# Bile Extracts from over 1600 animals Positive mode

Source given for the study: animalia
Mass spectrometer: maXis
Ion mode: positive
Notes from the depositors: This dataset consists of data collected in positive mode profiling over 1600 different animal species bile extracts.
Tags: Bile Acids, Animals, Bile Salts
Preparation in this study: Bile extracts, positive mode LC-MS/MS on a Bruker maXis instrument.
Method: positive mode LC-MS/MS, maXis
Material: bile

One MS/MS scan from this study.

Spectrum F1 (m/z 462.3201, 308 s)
123.082:26 159.116:24[C12H15+] 173.096:23[C12H13O+] 175.112:21[C12H15O+] 199.149:34[C15H19+] 211.150:29[C16H19+] 213.165:23[C16H21+] 215.145:21[C15H19O+] 227.139:24 229.154:29 319.235:37 337.254:55[C24H33O+] 355.262:100[C24H35O2+] 356.267:20
Assignment: Likely formula C27H43NO5 ([M+H]+, ion C27H44NO5+). Class: Steroids and steroid derivatives.
Ranked candidates for C27H43NO5 [M+H]+: 7-oxoalaninolithocholic acid, CC(NC(=O)CCC(C)C1CCC2C3C(=O)CC4CC(O)CCC4(C)C3CCC12C)C(=O)O: 0.10; CC(NC(=O)CCC(C)C1CCC2C3CC(=O)C4CC(O)CCC4(C)C3CCC12C)C(=O)O (in silico): 0.08; none of these: 0.82
